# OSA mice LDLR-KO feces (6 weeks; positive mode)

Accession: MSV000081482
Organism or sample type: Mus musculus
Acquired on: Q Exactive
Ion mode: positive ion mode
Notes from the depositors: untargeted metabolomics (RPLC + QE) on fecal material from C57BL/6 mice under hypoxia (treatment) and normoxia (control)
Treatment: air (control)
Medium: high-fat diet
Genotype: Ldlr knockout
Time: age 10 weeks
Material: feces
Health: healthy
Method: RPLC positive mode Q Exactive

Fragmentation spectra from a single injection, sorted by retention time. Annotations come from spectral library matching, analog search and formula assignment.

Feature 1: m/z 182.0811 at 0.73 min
+ (up to 5%): 166.060; 139.087; 72.937
++ (5 to 25%): 182.080 [C9H12NO3+ precursor]; 159.969; 147.044 [C9H7O2+]; 141.959; 137.080; 131.974; 119.049 [C8H7O+]; 104.107; 91.054 [C7H7+ benzyl/tropylium]; 86.096; 84.081 [C5H10N+]
+++ (over 25%): 165.055 [C9H9O3+]; 136.076 [C8H10NO+ tyrosine immonium]; 123.044 [C7H7O2+]; 113.964
-> [M+H]+ of C9H11NO3: Tyrosine, NC(Cc1ccc(O)cc1)C(=O)O. Likely class: Carboxylic acids and derivatives.
Chance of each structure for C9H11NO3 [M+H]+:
- Tyrosine, NC(Cc1ccc(O)cc1)C(=O)O, p=0.92
- other, p=0.08

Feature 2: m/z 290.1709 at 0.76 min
++ (5 to 25%): 275.103; 173.128 [C8H17N2O2+]; 159.092 [C10H11N2+]; 157.133 [C8H17N2O+]; 143.118 [C7H15N2O+]; 129.102 [C6H13N2O+]; 113.071 [C5H9N2O+]; 87.055 [C3H7N2O+]; 86.060 [C4H8NO+]; 84.081 [C5H10N+]; 74.060 [C3H8NO+]; 72.081 [C4H10N+]; 70.065 [C4H8N+]; 60.045 [C2H6NO+]
+++ (over 25%): 159.077 [C6H11N2O3+]; 132.102 [C6H14NO2+]; 131.082 [C5H11N2O2+]; 86.096 [C5H12N+]
-> Likely formula C12H23N3O5 ([M+H]+, ion C12H24N3O5+). Likely class: Carboxylic acids and derivatives.
Chance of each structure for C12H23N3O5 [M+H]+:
- Gly-Thr-Leu, CC(C)CC(NC(=O)C(NC(=O)CN)C(C)O)C(=O)O, p=0.14
- Gly-Thr-Ile, CCC(C)C(NC(=O)C(NC(=O)CN)C(C)O)C(=O)O, p=0.03
- other, p=0.83

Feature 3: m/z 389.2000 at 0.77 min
++ (5 to 25%): 240.098 [C10H14N3O4+]; 212.103 [C9H14N3O3+]; 197.129 [C10H17N2O2+]; 148.061 [C5H10NO4+]; 147.113 [C6H15N2O2+]; 147.077 [C5H11N2O3+]; 132.102 [C6H14NO2+]; 130.050 [C5H8NO3+]; 129.102 [C6H13N2O+]; 102.055 [C4H8NO2+]; 101.071 [C4H9N2O+]; 84.081 [C5H10N+]; 72.081 [C4H10N+]; 70.065 [C4H8N+]
+++ (over 25%): 149.023 [C8H5O3+]; 129.066 [C5H9N2O2+]; 86.096 [C5H12N+]; 84.044 [C4H6NO+]
-> Likely formula C16H28N4O7 ([M+H]+, ion C16H29N4O7+).

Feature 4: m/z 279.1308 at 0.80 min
+ (up to 5%): 91.054 [C7H7+]
++ (5 to 25%): 279.133 [C14H19N2O4+ precursor]; 246.076; 200.071 [C12H10NO2+]; 177.102 [C10H13N2O+]; 175.087 [C10H11N2O+]; 137.080; 130.086 [C6H12NO2+]; 129.102 [C6H13N2O+]; 104.053; 87.055 [C3H7N2O+]; 84.081 [C5H10N+]; 70.065 [C4H8N+]
+++ (over 25%): 136.076 [C8H10NO+]; 120.081 [C8H10N+]; 116.071 [C5H10NO2+]; 86.096 [C5H12N+]; 72.081 [C4H10N+]
-> [M+H]+ of C14H18N2O4: tyrosyl-proline, NC(Cc1ccc(O)cc1)C(=O)N1CCCC1C(=O)O, or an isomer much like it. Likely class: Carboxylic acids and derivatives.
Chance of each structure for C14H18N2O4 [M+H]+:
- tyrosyl-proline, NC(Cc1ccc(O)cc1)C(=O)N1CCCC1C(=O)O, p=0.92
- other, p=0.08

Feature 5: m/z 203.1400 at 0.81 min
+ (up to 5%): 203.138 [C9H19N2O3+ precursor]; 144.066 [C6H10NO3+]; 69.070 [C5H9+]
++ (5 to 25%): 186.113 [C9H16NO3+]; 157.133 [C8H17N2O+]; 147.113 [C6H15N2O2+]; 138.055; 130.086 [C6H12NO2+]; 129.102 [C6H13N2O+]; 126.055 [C6H8NO2+]; 100.039 [C4H6NO2+]; 87.100; 84.081 [C5H10N+]; 84.044 [C4H6NO+]; 72.081 [C4H10N+]
+++ (over 25%): 132.102 [C6H14NO2+]; 120.081 [C8H10N+]; 86.096 [C5H12N+]
-> Likely formula C9H18N2O3 ([M+H]+, ion C9H19N2O3+). Likely class: Carboxylic acids and derivatives.
Chance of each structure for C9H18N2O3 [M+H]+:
- Ala-Ile, CCC(C)C(NC(=O)C(C)N)C(=O)O, p=0.13
- Ala-Leu, CC(C)CC(NC(=O)C(C)N)C(=O)O, p=0.04
- other, p=0.83

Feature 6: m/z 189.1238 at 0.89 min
+ (up to 5%): 144.122; 139.982; 137.060; 133.106; 120.081; 118.087 [C5H12NO2+]; 75.056 [C2H7N2O+]
++ (5 to 25%): 167.977; 162.055; 146.060; 129.102 [C6H13N2O+]; 87.100; 84.081 [C5H10N+]; 74.060 [C3H8NO+]; 72.081 [C4H10N+]
+++ (over 25%): 143.118 [C7H15N2O+]; 132.102 [C6H14NO2+]; 86.096 [C5H12N+]
-> Ion formula C8H17N2O3+; adduct and structure open. Likely class: Carboxylic acids and derivatives. Possibly formed in the source.

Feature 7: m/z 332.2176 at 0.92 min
+ (up to 5%): 200.103 [C8H14N3O3+]; 186.168; 173.092 [C7H13N2O3+]; 157.133 [C8H17N2O+]; 155.082 [C7H11N2O2+]
++ (5 to 25%): 227.175 [C12H23N2O2+]; 213.160 [C11H21N2O2+]; 199.181 [C11H23N2O+]; 187.107 [C8H15N2O3+]; 186.124 [C8H16N3O2+]; 132.102 [C6H14NO2+]; 102.055 [C4H8NO2+]; 89.071 [C3H9N2O+]; 87.100; 84.081 [C5H10N+]
+++ (over 25%): 185.165 [C10H21N2O+]; 86.096 [C5H12N+]; 72.081 [C4H10N+]
-> Likely formula C15H29N3O5 ([M+H]+, ion C15H30N3O5+).
Chance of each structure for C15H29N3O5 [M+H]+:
- Leu-Val-Thr, CC(C)CC(N)C(=O)NC(C(=O)NC(C(=O)O)C(C)O)C(C)C, p=0.09
- Ile-Val-Thr, CCC(C)C(N)C(=O)NC(C(=O)NC(C(=O)O)C(C)O)C(C)C, p=0.03
- other, p=0.88

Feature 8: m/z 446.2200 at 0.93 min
++ (5 to 25%): 329.146 [C13H21N4O6+]; 217.155 [C10H21N2O3+]; 213.163; 213.051 [C8H9N2O5+]; 212.066 [C8H10N3O4+]; 201.127 [C14H17O+]; 185.056 [C7H9N2O4+]; 148.061; 102.055 [C4H8NO2+]; 84.081 [C5H10N+]; 84.044 [C4H6NO+]; 70.065 [C4H8N+]
+++ (over 25%): 235.092 [C8H15N2O6+]; 230.077 [C8H12N3O5+]; 185.165 [C10H21N2O+]; 88.039 [C3H6NO2+]; 86.096 [C5H12N+]; 72.081 [C4H10N+]
-> Likely formula C18H31N5O8 ([M+H]+, ion C18H32N5O8+). Likely class: Polypeptides.

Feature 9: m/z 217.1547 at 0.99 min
+ (up to 5%): 201.127
++ (5 to 25%): 200.129 [C10H18NO3+]; 194.944; 130.087 [C6H12NO2+]; 121.065; 118.086 [C5H12NO2+]; 114.066; 84.081 [C5H10N+]; 84.044 [C4H6NO+]; 74.060 [C3H8NO+]; 73.084; 70.065 [C4H8N+]
+++ (over 25%): 173.128 [C8H17N2O2+]; 132.102 [C6H14NO2+]; 120.081; 86.096 [C5H12N+]; 72.081 [C4H10N+]; 60.045 [C2H6NO+]
-> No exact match. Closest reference: Ser-Ile, CCC(C)C(NC(=O)C(N)CO)C(=O)O ([M+H]+ 219.1339), shifted by -1.9793 (+CH2 -O). That gives C10H20N2O3 ([M+H]+). The link is tentative.

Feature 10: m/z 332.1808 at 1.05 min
++ (5 to 25%): 203.103 [C8H15N2O4+]; 201.087 [C8H13N2O4+]; 199.181 [C11H23N2O+]; 187.108 [C8H15N2O3+]; 185.165 [C10H21N2O+]; 175.108 [C7H15N2O3+]; 173.092 [C7H13N2O3+]; 155.082 [C7H11N2O2+]; 132.102 [C6H14NO2+]; 130.086 [C6H12NO2+]; 102.055 [C4H8NO2+]; 87.100; 84.081 [C5H10N+]; 84.044 [C4H6NO+]; 74.060 [C3H8NO+]; 72.081 [C4H10N+]; 70.065 [C4H8N+]
+++ (over 25%): 86.096 [C5H12N+]
-> Likely formula C14H25N3O6 ([M+H]+, ion C14H26N3O6+).

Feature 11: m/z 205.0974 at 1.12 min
+ (up to 5%): 170.060 [C11H8NO+]; 132.081 [C9H10N+]
++ (5 to 25%): 189.074; 159.092 [C10H11N2+]; 147.064; 144.081 [C10H10N+]; 118.065 [C8H8N+]
+++ (over 25%): 188.071 [C11H10NO2+]; 146.060 [C9H8NO+]
-> [M+H]+ of Tryptophan (C11H12N2O2); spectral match. NC(Cc1c[nH]c2ccccc12)C(=O)O Ambiguous: O=C(O)CNCc1c[nH]c2ccccc12 fits too. Belongs to Organoheterocyclic compounds > Indoles and derivatives.

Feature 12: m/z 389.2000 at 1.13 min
++ (5 to 25%): 371.192 [C16H27N4O6+]; 258.108 [C10H16N3O5+]; 243.134 [C11H19N2O4+]; 241.085; 240.098 [C10H14N3O4+]; 197.129 [C10H17N2O2+]; 195.076 [C9H11N2O3+]; 102.055 [C4H8NO2+]; 84.081 [C5H10N+]; 83.060 [C4H7N2+]; 72.081 [C4H10N+]; 70.065 [C4H8N+]
+++ (over 25%): 212.103 [C9H14N3O3+]; 149.023 [C8H5O3+]; 132.102 [C6H14NO2+]; 129.066 [C5H9N2O2+]; 86.096 [C5H12N+]; 84.044 [C4H6NO+]
-> Likely formula C16H28N4O7 ([M+H]+, ion C16H29N4O7+).
Chance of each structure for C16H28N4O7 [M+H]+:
- Glu-Gln-Leu, CC(C)CC(NC(=O)C(CCC(N)=O)NC(=O)C(N)CCC(=O)O)C(=O)O, p=0.18
- Gln-Glu-Leu, CC(C)CC(NC(=O)C(CCC(=O)O)NC(=O)C(N)CCC(N)=O)C(=O)O, p=0.06
- Glu-Gln-Ile, CCC(C)C(NC(=O)C(CCC(N)=O)NC(=O)C(N)CCC(=O)O)C(=O)O, p=0.04
- other, p=0.72

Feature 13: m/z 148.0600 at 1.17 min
+ (up to 5%): 133.032; 126.972; 104.053; 85.048
++ (5 to 25%): 148.063; 140.082; 130.086; 126.099; 125.961; 122.019; 121.065; 113.059; 107.050; 56.050 [C3H6N+]
+++ (over 25%): 130.050 [C5H8NO3+]; 102.055 [C4H8NO2+]; 84.081; 84.044 [C4H6NO+]
-> [M+H]+ of C5H9NO4: glutamic acid, NC(CCC(=O)O)C(=O)O. Likely class: Carboxylic acids and derivatives.
Chance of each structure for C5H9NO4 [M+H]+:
- glutamic acid, NC(CCC(=O)O)C(=O)O, p=0.95
- other, p=0.05

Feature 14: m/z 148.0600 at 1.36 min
++ (5 to 25%): 148.063; 130.967; 130.086; 125.961; 122.019; 121.966; 107.951; 107.049; 104.053; 85.085; 85.049; 67.936; 56.050 [C3H6N+]
+++ (over 25%): 130.050 [C5H8NO3+]; 121.065; 102.055 [C4H8NO2+]; 84.081; 84.044 [C4H6NO+]
-> [M+H]+ of C5H9NO4: glutamic acid, NC(CCC(=O)O)C(=O)O. Likely class: Carboxylic acids and derivatives.
Chance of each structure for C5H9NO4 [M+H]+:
- glutamic acid, NC(CCC(=O)O)C(=O)O, p=0.94
- other, p=0.06

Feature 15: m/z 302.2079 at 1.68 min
+ (up to 5%): 199.181 [C11H23N2O+]; 147.113 [C6H15N2O2+]; 130.087 [C6H12NO2+]; 120.081 [C8H10N+]; 116.071 [C5H10NO2+]; 110.071; 100.050 [C3H6N3O+]; 84.044 [C4H6NO+]; 74.060 [C3H8NO+]
++ (5 to 25%): 185.129 [C9H17N2O2+]; 158.137; 129.102 [C6H13N2O+]; 87.100; 84.081 [C5H10N+]; 72.081 [C4H10N+]; 70.065 [C4H8N+]
+++ (over 25%): 157.134 [C8H17N2O+]; 86.096 [C5H12N+]
-> Likely formula C14H27N3O4 ([M+H]+, ion C14H28N3O4+).
Chance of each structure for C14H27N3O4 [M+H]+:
- Ala-Ile-Val, CCC(C)C(NC(=O)C(C)N)C(=O)NC(C(=O)O)C(C)C, p=0.11
- Ala-Leu-Val, CC(C)CC(NC(=O)C(C)N)C(=O)NC(C(=O)O)C(C)C, p=0.05
- other, p=0.84

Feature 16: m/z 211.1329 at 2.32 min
++ (5 to 25%): 211.133 [C12H19O3+ precursor]; 175.112 [C12H15O+]; 155.070 [C8H11O3+]; 152.115; 147.117 [C11H15+]; 137.060 [C8H9O2+]; 135.117; 134.105; 131.086 [C10H11+]; 109.065 [C7H9O+]; 107.086 [C8H11+]; 105.070 [C8H9+]; 93.070 [C7H9+]; 91.054 [C7H7+]; 69.070 [C5H9+]
+++ (over 25%): 193.123 [C12H17O2+]; 151.112 [C10H15O+]; 133.101 [C10H13+]
-> Neutral formula C12H18O3 ([M+H]+); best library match Jasmonic acid, SMILES CCC=CCC1C(=O)CCC1CC(=O)O. (Fatty Acyls)

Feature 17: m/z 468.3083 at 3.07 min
+ (up to 5%): 125.096; 120.081 [C8H10N+]; 111.075; 97.101; 95.060; 84.081; 72.081
++ (5 to 25%): 344.172; 157.081; 86.096 [C5H12N+]; 70.065 [C4H8N+]
+++ (over 25%): 468.307 [C24H42N3O6+ precursor]; 156.077 [C6H10N3O2+]; 110.071 [C5H8N3+]
-> Likely formula C24H41N3O6 ([M+H]+, ion C24H42N3O6+). Likely class: Carboxylic acids and derivatives.

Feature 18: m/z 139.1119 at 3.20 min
+ (up to 5%): 121.101 [C9H13+]; 111.970; 83.050; 79.055; 74.097; 67.054 [C5H7+]
++ (5 to 25%): 139.112 [C9H15O+ precursor]; 116.973; 116.967; 111.117 [C8H15+]; 97.065 [C6H9O+]; 95.086 [C7H11+]; 93.070 [C7H9+]; 81.070 [C6H9+]; 70.074; 56.965; 55.055 [C4H7+]
+++ (over 25%): 69.070 [C5H9+]
-> Ion formula C9H15O+; adduct and structure open.

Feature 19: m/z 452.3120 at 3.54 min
+ (up to 5%): 408.325 [C23H42N3O3+]; 121.103; 120.081 [C8H10N+]; 111.076; 107.086 [C8H11+]; 97.101 [C7H13+]; 95.085 [C7H11+]; 84.081 [C5H10N+]; 81.070 [C6H9+]; 70.065 [C4H8N+]
++ (5 to 25%): 407.311; 406.306 [C23H40N3O3+]; 112.087 [C5H10N3+]; 95.060 [C5H7N2+]; 86.096 [C5H12N+]
+++ (over 25%): 452.312 [C24H42N3O5+ precursor]; 156.077 [C6H10N3O2+]; 110.071 [C5H8N3+]
-> Likely formula C24H41N3O5 ([M+H]+, ion C24H42N3O5+). Likely class: Carboxylic acids and derivatives.
Chance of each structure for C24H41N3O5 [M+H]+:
- O=C(O)CCCCCCCCCCCCCCCCC(=O)NC(Cc1cnc[nH]1)C(=O)O (in silico), p=0.12
- O=C(CCCCCCCC1OC1CCCCCCCCO)NC(Cc1cnc[nH]1)C(=O)O (in silico), p=0.04
- other, p=0.84

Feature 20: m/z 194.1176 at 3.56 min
++ (5 to 25%): 177.055; 175.114; 159.118; 149.963; 149.134; 145.030; 136.049; 135.118; 133.101 [C10H13+]; 113.965; 107.087 [C8H11+]; 95.086 [C7H11+]; 93.070 [C7H9+]; 81.070 [C6H9+]; 67.055 [C5H7+]; 58.066 [C3H8N+]
+++ (over 25%): 194.118 [C11H16NO2+ precursor]; 135.044 [C8H7O2+]
-> Ion formula C11H16NO2+; adduct and structure open.
Chance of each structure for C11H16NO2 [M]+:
- (4-carboxyphenyl)methyl-trimethylazanium, C[N+](C)(C)Cc1ccc(C(=O)O)cc1, p=0.30
- other, p=0.70

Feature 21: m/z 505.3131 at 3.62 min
+++ (over 25%): 197.133; 191.143 [C13H19O+]; 189.127 [C13H17O+]; 187.148; 173.132; 171.117; 161.133; 159.117; 145.101; 133.101; 121.101; 120.081; 119.087; 107.086; 95.086 [C7H11+]; 86.096 [C5H12N+]; 72.081 [C4H10N+]; 70.065 [C4H8N+]
-> C28H40F3N4O+ fits the precursor and fragments; [M+H]+ of C28H39F3N4O. Structure not assigned.

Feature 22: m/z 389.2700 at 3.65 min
++ (5 to 25%): 354.258; 335.236 [C24H31O+]; 325.252 [C23H33O+]; 307.241 [C23H31+]; 227.143 [C16H19O+]; 213.164 [C16H21+]; 209.133 [C16H17+]; 199.148 [C15H19+]; 167.034 [C8H7O4+]; 147.117 [C11H15+]; 145.101 [C11H13+]; 107.086 [C8H11+]; 95.086 [C7H11+]; 71.086 [C5H11+]; 57.070 [C4H9+]
+++ (over 25%): 371.258 [C24H35O3+]; 353.247 [C24H33O2+]; 149.023 [C8H5O3+]
-> Ion formula C24H37O4+; adduct and structure open. Likely class: Steroids and steroid derivatives.

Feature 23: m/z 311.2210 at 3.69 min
+++ (over 25%): 294.218; 293.216; 277.221; 276.209; 275.205; 145.103; 135.117 [C10H15+]; 133.103; 121.103; 119.087; 109.103 [C8H13+]; 107.087 [C8H11+]; 95.087 [C7H11+]; 93.071 [C7H9+]; 83.086 [C6H11+]; 81.071 [C6H9+]; 69.071 [C5H9+]; 67.055 [C5H7+]
-> Precursor ion composition C18H31O4+; no structure assigned.

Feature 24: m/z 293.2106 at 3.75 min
+++ (over 25%): 293.210 [C18H29O3+ precursor]; 277.215; 275.200 [C18H27O2+]; 151.112 [C10H15O+]; 147.117 [C11H15+]; 133.101 [C10H13+]; 125.096 [C8H13O+]; 121.101 [C9H13+]; 119.086 [C9H11+]; 109.101 [C8H13+]; 107.086 [C8H11+]; 95.085 [C7H11+]; 93.070 [C7H9+]; 83.086 [C6H11+]; 81.070 [C6H9+]; 79.054 [C6H7+]; 69.070 [C5H9+]; 67.055 [C5H7+]
-> Ion formula C18H29O3+; adduct and structure open. Likely class: Fatty Acyls.

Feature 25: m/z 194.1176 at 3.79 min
++ (5 to 25%): 177.055; 159.119; 145.030; 136.049; 135.117 [C10H15+]; 133.101 [C10H13+]; 131.976; 107.087 [C8H11+]; 105.071 [C8H9+]; 95.086 [C7H11+]; 93.070 [C7H9+]; 91.055 [C7H7+]; 81.070 [C6H9+]; 79.055 [C6H7+]; 67.055 [C5H7+]; 58.066 [C3H8N+]
+++ (over 25%): 194.118 [C11H16NO2+ precursor]; 135.044 [C8H7O2+]
-> Ion formula C11H16NO2+; adduct and structure open.
Chance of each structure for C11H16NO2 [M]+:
- (4-carboxyphenyl)methyl-trimethylazanium, C[N+](C)(C)Cc1ccc(C(=O)O)cc1, p=0.30
- other, p=0.70

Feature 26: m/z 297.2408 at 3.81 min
++ (5 to 25%): 280.234; 161.132 [C12H17+]; 147.117 [C11H15+]; 135.117 [C10H15+]; 107.086 [C8H11+]; 97.101 [C7H13+]; 93.070 [C7H9+]; 69.070 [C5H9+]
+++ (over 25%): 279.231 [C18H31O2+]; 261.221 [C18H29O+]; 133.065 [C9H9O+]; 123.117 [C9H15+]; 121.101 [C9H13+]; 109.101 [C8H13+]; 107.049 [C7H7O+]; 95.086 [C7H11+]; 81.070 [C6H9+]; 67.055 [C5H7+]
-> Ion formula C18H33O3+; adduct and structure open.

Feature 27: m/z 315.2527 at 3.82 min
++ (5 to 25%): 297.242 [C18H33O3+]; 280.235; 243.210 [C18H27+]; 161.132 [C12H17+]; 147.117 [C11H15+]; 145.101 [C11H13+]; 135.117 [C10H15+]; 123.117 [C9H15+]; 107.086 [C8H11+]; 93.070 [C7H9+]; 69.070 [C5H9+]
+++ (over 25%): 279.231 [C18H31O2+]; 261.221 [C18H29O+]; 121.101 [C9H13+]; 109.101 [C8H13+]; 95.086 [C7H11+]; 81.070 [C6H9+]; 67.055 [C5H7+]
-> Likely formula C18H34O4 ([M+H]+, ion C18H35O4+).
Chance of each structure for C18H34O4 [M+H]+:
- 18-hydroxy-(9,10)-epoxy-octadecanoate, O=C(O)CCCCCCCC1OC1CCCCCCCCO, p=0.10
- other, p=0.90

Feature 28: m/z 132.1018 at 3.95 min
+ (up to 5%): 132.102 [C6H14NO2+ precursor]; 121.966; 115.964; 105.070; 99.004; 88.022; 69.070 [C5H9+]; 62.929
++ (5 to 25%): 122.019; 98.007; 97.010; 89.002; 88.004; 87.100
+++ (over 25%): 86.096 [C5H12N+]
-> Likely formula C6H13NO2 ([M+H]+, ion C6H14NO2+). Likely class: Carboxylic acids and derivatives.
Chance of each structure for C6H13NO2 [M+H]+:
- Leucine, CC(C)CC(N)C(=O)O, p=0.13
- Isoleucine, CCC(C)C(N)C(=O)O, p=0.06
- Norleucine, CCCCC(N)C(=O)O, p=0.04
- other, p=0.77

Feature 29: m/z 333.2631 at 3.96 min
++ (5 to 25%): 261.221 [C18H29O+]; 149.133 [C11H17+]; 135.117 [C10H15+]; 133.101 [C10H13+]; 113.096 [C7H13O+]; 107.085 [C8H11+]; 93.070 [C7H9+]; 85.101 [C6H13+]; 69.070 [C5H9+]; 60.045
+++ (over 25%): 280.235; 279.231 [C18H31O2+]; 123.117 [C9H15+]; 121.101 [C9H13+]; 109.101 [C8H13+]; 95.085 [C7H11+]; 81.070 [C6H9+]; 67.055 [C5H7+]
-> Likely formula C18H36O5 ([M+H]+, ion C18H37O5+). Likely class: Fatty Acyls.
Chance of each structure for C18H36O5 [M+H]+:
- CCCCCC(O)C(O)CC(O)CCCCCCCCC(=O)O (in silico), p=0.05
- 9,10,13-trihydroxystearic acid, CCCCCC(O)CCC(O)C(O)CCCCCCCC(=O)O, p=0.04
- 9,12,13-trihydroxyoctadecanoic acid, CCCCCC(O)C(O)CCC(O)CCCCCCCC(=O)O (in silico), p=0.03
- other, p=0.88
